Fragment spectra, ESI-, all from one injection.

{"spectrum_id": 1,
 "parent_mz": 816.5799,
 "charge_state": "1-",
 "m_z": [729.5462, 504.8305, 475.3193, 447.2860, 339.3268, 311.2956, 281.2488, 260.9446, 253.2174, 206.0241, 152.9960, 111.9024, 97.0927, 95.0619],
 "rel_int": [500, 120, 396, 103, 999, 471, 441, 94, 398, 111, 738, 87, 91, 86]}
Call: phosphatidylserine; PS 38:1; C44H84NO10P; [M-H]-. Only the total of carbons and double bonds is known.
Peak formulas, by exact mass: 729.5462 C41H78O8P- loss of C3H5NO2; 475.3193 C25H48O6P-; 339.3268 C22H43O2-; 311.2956 C20H39O2-; 281.2488 C18H33O2-; 253.2174 C16H29O2-; 152.9960 C3H6O5P-

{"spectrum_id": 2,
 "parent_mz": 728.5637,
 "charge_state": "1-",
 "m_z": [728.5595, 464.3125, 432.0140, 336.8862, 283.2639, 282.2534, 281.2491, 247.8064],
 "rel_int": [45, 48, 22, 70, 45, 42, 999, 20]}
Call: Ion C41H79NO7P-, likely [M-H]- of C41H80NO7P; structure open. Likely class: Glycerophospholipids. Estimated probability 0.98.
Peak formulas, by exact mass: 728.5595 precursor; 283.2639 C18H35O2-; 281.2491 C18H33O2-

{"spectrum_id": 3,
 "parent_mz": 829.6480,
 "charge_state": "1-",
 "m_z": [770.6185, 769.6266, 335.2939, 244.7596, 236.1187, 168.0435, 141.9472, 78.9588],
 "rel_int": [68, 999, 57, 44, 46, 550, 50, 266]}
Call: Level 3: SM 40:2;O2 | C45H89N2O6P | [M+HCOO]-. Only the total of carbons and double bonds is known.
Peak formulas, by exact mass: 769.6266 C44H86N2O6P- loss of C2H4O2; 168.0435 C4H11NO4P-; 78.9588 O3P-

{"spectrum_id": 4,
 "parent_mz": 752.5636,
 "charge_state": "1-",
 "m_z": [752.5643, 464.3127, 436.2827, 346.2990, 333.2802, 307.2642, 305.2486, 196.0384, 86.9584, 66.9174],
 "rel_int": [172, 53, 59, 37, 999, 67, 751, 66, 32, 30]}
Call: Ion C43H79NO7P-, likely [M-H]- of C43H80NO7P; structure open. Estimated probability 0.98.
Peak formulas, by exact mass: 752.5643 precursor; 436.2827 C21H43NO6P-; 333.2802 C22H37O2-; 307.2642 C20H35O2-; 305.2486 C20H33O2-; 196.0384 C5H11NO5P-

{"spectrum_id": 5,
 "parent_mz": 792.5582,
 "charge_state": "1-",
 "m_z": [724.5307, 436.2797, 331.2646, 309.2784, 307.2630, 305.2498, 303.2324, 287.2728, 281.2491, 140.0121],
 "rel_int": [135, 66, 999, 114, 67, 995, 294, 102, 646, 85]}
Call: phosphatidylethanolamine; PE 18:1_22:4; C45H80NO8P; [M-H]-.
Peak formulas, by exact mass: 724.5307 C41H75NO7P- loss of C4H4O; 331.2646 C22H35O2-; 305.2498 C20H33O2-; 303.2324 C20H31O2-; 281.2491 C18H33O2-; 140.0121 C2H7NO4P-

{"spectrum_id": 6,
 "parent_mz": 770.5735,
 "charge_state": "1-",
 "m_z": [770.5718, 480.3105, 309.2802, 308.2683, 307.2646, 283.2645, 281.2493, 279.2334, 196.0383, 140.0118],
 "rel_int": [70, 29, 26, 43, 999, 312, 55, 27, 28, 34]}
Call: Fragments are those of a phosphatidylethanolamine. Mass fits PE 18:0_20:2, C43H82NO8P, as [M-H]-. Chain lengths come from the fragments; sn-positions and double-bond positions are open.
Peak formulas, by exact mass: 770.5718 precursor; 307.2646 C20H35O2-; 283.2645 C18H35O2-; 281.2493 C18H33O2-

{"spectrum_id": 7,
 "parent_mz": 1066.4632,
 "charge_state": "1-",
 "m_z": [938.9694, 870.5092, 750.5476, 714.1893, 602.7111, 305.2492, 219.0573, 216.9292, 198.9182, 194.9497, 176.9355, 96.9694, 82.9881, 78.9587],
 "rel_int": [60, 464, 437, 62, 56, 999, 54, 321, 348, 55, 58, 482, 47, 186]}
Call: Not annotated.

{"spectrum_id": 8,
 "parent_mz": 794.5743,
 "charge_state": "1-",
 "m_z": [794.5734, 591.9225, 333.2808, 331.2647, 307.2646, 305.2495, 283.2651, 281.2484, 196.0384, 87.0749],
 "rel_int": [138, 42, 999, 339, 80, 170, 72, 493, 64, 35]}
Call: PE 18:1_22:3, C45H82NO8P, [M-H]-; phosphatidylethanolamine by its class-specific fragments. Double-bond positions are not determined.
Peak formulas, by exact mass: 794.5734 precursor; 333.2808 C22H37O2-; 331.2647 C22H35O2-; 307.2646 C20H35O2-; 305.2495 C20H33O2-; 283.2651 C18H35O2-; 281.2484 C18H33O2-; 196.0384 C5H11NO5P-

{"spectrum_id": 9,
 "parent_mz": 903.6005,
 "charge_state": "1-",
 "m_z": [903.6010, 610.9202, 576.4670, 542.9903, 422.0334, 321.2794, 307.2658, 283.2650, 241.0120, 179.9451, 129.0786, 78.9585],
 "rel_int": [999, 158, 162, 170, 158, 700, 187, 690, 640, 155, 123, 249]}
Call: Lipid: PI 18:0_21:2 (C48H89O13P, [M-H]-). Double-bond positions are not determined.
Peak formulas, by exact mass: 903.6010 precursor; 576.4670 C36H65O3P-•; 321.2794 C21H37O2-; 307.2658 C20H35O2-; 283.2650 C18H35O2-; 241.0120 C6H10O8P-; 78.9585 O3P-

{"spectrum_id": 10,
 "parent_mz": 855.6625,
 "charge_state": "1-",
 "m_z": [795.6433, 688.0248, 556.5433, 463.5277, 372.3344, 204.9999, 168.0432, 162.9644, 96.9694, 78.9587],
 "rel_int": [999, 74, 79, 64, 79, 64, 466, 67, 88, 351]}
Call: sphingomyelin; SM 42:3;O2; C47H91N2O6P; [M+HCOO]-. Only the total of carbons and double bonds is known.
Peak formulas, by exact mass: 168.0432 C4H11NO4P-; 96.9694 H2O4P-; 78.9587 O3P-

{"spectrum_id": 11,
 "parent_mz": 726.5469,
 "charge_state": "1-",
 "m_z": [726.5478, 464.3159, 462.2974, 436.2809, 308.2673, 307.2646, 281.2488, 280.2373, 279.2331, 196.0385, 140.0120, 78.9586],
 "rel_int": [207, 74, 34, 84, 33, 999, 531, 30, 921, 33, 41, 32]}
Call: Composition C41H77NO7P-; not identified further. Estimated probability 0.99.
Peak formulas, by exact mass: 726.5478 precursor; 464.3159 C23H47NO6P-; 307.2646 C20H35O2-; 281.2488 C18H33O2-; 279.2331 C18H31O2-; 140.0120 C2H7NO4P-

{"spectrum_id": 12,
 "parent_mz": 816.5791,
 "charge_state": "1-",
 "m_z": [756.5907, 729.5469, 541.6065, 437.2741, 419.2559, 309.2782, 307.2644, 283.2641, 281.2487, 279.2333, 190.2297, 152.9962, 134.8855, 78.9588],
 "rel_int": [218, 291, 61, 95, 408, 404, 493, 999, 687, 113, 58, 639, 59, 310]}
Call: PS 18:0_20:1, C44H84NO10P, [M-H]-; phosphatidylserine by its class-specific fragments. Chain lengths come from the fragments; sn-positions and double-bond positions are open.
Peak formulas, by exact mass: 419.2559 C21H40O6P-; 307.2644 C20H35O2-; 283.2641 C18H35O2-; 281.2487 C18H33O2-; 279.2333 C18H31O2-; 152.9962 C3H6O5P-; 78.9588 O3P-

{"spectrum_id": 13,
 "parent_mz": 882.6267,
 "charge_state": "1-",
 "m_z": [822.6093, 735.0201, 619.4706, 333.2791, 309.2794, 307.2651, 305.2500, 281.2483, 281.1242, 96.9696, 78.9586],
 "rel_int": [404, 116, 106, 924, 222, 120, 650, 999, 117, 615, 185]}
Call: [M+HCOO]- of PC 40:4, C48H88NO8P. Estimated probability 0.98.
Peak formulas, by exact mass: 619.4706 C34H68O7P-; 333.2791 C22H37O2-; 309.2794 C20H37O2-; 307.2651 C20H35O2-; 305.2500 C20H33O2-; 281.2483 C18H33O2-; 96.9696 H2O4P-; 78.9586 O3P-

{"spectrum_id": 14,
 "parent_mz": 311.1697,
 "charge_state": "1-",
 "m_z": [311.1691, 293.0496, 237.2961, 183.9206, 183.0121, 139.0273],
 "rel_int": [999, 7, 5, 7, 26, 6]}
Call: Ion C17H27O3S-, likely [M-H]- of C17H28O3S; structure open. Estimated probability 0.90.
Chance of each structure for C17H28O3S [M-H]-: 4-undecan-3-ylbenzenesulfonic acid, CCCCCCCCC(CC)c1ccc(S(=O)(=O)O)cc1 (0.11); C11-LAS, CCCCCCC(CCCC)c1ccc(S(=O)(=O)O)cc1 (0.08); 4-undecylbenzenesulfonic acid, CCCCCCCCCCCc1ccc(S(=O)(=O)O)cc1 (0.07); not listed (0.74)
Peak formulas, by exact mass: 311.1691 precursor; 183.0121 C8H7O3S-

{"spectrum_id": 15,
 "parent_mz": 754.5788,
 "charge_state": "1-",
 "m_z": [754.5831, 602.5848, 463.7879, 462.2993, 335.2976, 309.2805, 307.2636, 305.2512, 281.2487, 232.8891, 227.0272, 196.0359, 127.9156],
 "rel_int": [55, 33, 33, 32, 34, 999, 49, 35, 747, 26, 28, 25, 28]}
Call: Ion C43H81NO7P-, likely [M-H]- of C43H82NO7P; structure open. Estimated probability 0.97.
Peak formulas, by exact mass: 754.5831 precursor; 309.2805 C20H37O2-; 307.2636 C20H35O2-; 281.2487 C18H33O2-

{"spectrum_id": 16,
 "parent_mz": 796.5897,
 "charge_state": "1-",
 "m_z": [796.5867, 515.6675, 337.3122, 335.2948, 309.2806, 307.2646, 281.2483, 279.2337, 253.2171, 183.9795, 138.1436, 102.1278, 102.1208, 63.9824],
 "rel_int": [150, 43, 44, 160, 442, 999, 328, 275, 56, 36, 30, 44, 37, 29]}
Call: Ion C45H83NO8P-, likely [M-H]- of C45H84NO8P; structure open. Likely class: Glycerophospholipids. Estimated probability 0.98.
Peak formulas, by exact mass: 796.5867 precursor; 337.3122 C22H41O2-; 335.2948 C22H39O2-; 309.2806 C20H37O2-; 307.2646 C20H35O2-; 281.2483 C18H33O2-; 279.2337 C18H31O2-; 253.2171 C16H29O2-

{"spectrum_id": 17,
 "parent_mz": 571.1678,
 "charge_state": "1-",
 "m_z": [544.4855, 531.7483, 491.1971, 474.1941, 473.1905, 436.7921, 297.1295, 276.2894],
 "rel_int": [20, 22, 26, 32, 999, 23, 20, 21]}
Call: No annotation.

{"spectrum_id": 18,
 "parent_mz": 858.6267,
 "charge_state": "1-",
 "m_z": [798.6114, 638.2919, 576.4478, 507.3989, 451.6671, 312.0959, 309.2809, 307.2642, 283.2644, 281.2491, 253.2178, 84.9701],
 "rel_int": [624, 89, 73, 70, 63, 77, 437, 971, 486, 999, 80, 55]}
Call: Ion C47H89NO10P-, likely [M+HCOO]- of C46H88NO8P; structure open. Estimated probability 0.96.
Peak formulas, by exact mass: 507.3989 C31H56O3P-; 309.2809 C20H37O2-; 307.2642 C20H35O2-; 283.2644 C18H35O2-; 281.2491 C18H33O2-; 253.2178 C16H29O2-

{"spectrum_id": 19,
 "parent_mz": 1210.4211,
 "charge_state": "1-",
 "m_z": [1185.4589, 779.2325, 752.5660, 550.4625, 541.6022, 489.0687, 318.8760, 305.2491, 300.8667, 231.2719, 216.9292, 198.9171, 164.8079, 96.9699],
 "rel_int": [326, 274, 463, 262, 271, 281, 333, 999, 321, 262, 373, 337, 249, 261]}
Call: No confident match or formula.

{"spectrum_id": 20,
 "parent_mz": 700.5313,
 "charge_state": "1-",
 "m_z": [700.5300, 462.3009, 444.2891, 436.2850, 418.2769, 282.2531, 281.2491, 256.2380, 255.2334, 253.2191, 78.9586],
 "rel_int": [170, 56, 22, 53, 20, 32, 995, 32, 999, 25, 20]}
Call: Composition C39H75NO7P-; not identified further. Likely class: Glycerophospholipids. Estimated probability 1.00.
Peak formulas, by exact mass: 700.5300 precursor; 462.3009 C23H45NO6P-; 436.2850 C21H43NO6P-; 281.2491 C18H33O2-; 255.2334 C16H31O2-

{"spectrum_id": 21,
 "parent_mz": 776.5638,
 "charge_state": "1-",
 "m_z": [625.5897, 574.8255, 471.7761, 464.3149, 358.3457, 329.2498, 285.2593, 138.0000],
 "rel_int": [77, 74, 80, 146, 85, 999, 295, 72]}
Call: Ion C45H79NO7P-, likely [M-H]- of C45H80NO7P; structure open. Estimated probability 0.97.
Peak formulas, by exact mass: 464.3149 C23H47NO6P-; 329.2498 C22H33O2-; 285.2593 C21H33-

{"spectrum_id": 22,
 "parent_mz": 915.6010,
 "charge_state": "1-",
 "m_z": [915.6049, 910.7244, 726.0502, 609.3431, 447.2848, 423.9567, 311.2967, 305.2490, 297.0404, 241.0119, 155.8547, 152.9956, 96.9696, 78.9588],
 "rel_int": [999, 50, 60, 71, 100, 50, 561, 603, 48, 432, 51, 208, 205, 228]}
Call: PI 20:0_20:3, C49H89O13P, [M-H]-; phosphatidylinositol by its class-specific fragments.
Peak formulas, by exact mass: 915.6049 precursor; 609.3431 C29H54O11P-; 311.2967 C20H39O2-; 305.2490 C20H33O2-; 297.0404 C16H9O6-; 241.0119 C6H10O8P-; 152.9956 C3H6O5P-; 96.9696 H2O4P-; 78.9588 O3P-

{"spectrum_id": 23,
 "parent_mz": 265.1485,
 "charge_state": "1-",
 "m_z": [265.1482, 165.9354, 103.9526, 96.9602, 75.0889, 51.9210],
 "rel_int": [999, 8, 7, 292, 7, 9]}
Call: Ion C12H25O4S-, likely [M-H]- of C12H26O4S; structure open. Estimated probability 0.92.
Chance of each structure for C12H26O4S [M-H]-: Dodecyl sulfate, CCCCCCCCCCCCOS(=O)(=O)O (0.30); dodecan-5-yl hydrogen sulfate, CCCCCCCC(CCCC)OS(=O)(=O)O (0.04); dodecan-4-yl hydrogen sulfate, CCCCCCCCC(CCC)OS(=O)(=O)O (0.03); not listed (0.63)
Peak formulas, by exact mass: 265.1482 precursor; 96.9602 HO4S-

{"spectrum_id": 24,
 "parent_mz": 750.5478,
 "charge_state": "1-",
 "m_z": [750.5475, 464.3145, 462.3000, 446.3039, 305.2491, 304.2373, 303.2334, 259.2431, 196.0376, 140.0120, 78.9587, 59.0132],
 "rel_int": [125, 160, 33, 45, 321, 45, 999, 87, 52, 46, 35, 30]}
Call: Composition C43H77NO7P-; not identified further. Estimated probability 1.00.
Peak formulas, by exact mass: 750.5475 precursor; 464.3145 C23H47NO6P-; 446.3039 C23H45NO5P-; 305.2491 C20H33O2-; 303.2334 C20H31O2-; 259.2431 C19H31-; 196.0376 C5H11NO5P-; 140.0120 C2H7NO4P-

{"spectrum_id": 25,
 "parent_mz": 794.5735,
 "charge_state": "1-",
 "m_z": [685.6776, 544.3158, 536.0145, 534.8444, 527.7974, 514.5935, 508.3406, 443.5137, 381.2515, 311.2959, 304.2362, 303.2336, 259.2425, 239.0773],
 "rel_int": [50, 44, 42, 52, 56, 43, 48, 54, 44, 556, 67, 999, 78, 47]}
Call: Ion C45H81NO8P-, likely [M-H]- of C45H82NO8P; structure open. Estimated probability 0.96.
Peak formulas, by exact mass: 508.3406 C25H51NO7P-; 311.2959 C20H39O2-; 303.2336 C20H31O2-; 259.2425 C19H31-

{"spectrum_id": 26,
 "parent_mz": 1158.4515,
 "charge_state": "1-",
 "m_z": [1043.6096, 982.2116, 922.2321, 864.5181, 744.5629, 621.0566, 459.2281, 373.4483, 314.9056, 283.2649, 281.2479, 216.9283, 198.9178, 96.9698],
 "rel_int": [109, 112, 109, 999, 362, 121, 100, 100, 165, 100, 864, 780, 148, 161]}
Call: Unknown.

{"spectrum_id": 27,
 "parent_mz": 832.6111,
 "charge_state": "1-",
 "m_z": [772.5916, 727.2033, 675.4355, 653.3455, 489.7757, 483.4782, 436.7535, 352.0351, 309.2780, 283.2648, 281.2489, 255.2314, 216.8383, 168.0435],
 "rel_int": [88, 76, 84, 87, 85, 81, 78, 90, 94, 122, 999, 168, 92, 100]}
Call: Level 3: PC 36:1 | C44H86NO8P | [M+HCOO]-.
Peak formulas, by exact mass: 483.4782 C31H63O3-; 283.2648 C18H35O2-; 281.2489 C18H33O2-; 168.0435 C4H11NO4P-

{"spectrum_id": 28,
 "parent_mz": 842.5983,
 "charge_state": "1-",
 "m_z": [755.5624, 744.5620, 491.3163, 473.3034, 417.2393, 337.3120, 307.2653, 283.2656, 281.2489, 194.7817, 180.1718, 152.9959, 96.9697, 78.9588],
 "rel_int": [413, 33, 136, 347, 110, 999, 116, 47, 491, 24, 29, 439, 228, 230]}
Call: PS 18:1_22:1, C46H86NO10P, [M-H]-; phosphatidylserine by its class-specific fragments.
Peak formulas, by exact mass: 755.5624 C43H80O8P- loss of C3H5NO2; 491.3163 C25H48O7P-; 473.3034 C25H46O6P-; 337.3120 C22H41O2-; 307.2653 C20H35O2-; 283.2656 C18H35O2-; 281.2489 C18H33O2-; 152.9959 C3H6O5P-; 96.9697 H2O4P-; 78.9588 O3P-

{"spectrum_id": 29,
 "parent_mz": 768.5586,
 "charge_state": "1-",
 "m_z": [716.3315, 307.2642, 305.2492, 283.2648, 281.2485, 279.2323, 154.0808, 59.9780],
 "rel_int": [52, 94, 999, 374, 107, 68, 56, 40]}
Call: Ion C43H79NO8P-, likely [M-H]- of C43H80NO8P; structure open. Likely class: Glycerophospholipids. Estimated probability 0.98.
Peak formulas, by exact mass: 307.2642 C20H35O2-; 305.2492 C20H33O2-; 283.2648 C18H35O2-; 281.2485 C18H33O2-; 279.2323 C18H31O2-

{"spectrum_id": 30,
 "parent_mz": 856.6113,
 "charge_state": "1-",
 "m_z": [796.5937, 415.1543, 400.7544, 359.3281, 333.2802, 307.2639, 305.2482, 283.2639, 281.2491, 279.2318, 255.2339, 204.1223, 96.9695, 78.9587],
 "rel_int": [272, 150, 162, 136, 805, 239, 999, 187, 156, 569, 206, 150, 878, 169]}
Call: Ion C47H87NO10P-, likely [M+HCOO]- of C46H86NO8P; structure open. Estimated probability 0.96.
Peak formulas, by exact mass: 333.2802 C22H37O2-; 307.2639 C20H35O2-; 305.2482 C20H33O2-; 283.2639 C18H35O2-; 281.2491 C18H33O2-; 255.2339 C16H31O2-; 96.9695 H2O4P-; 78.9587 O3P-

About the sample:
Source: Homo sapiens
Instrument: Thermo Q Exactive Orbitrap
Study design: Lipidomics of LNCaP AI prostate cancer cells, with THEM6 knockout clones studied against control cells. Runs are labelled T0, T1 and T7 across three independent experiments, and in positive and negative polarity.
Method: negative polarity, reversed-phase C18
Strain: LNCaP AI
Extract: butanol-methanol (1:1)
Material: LNCaP AI cells
Sample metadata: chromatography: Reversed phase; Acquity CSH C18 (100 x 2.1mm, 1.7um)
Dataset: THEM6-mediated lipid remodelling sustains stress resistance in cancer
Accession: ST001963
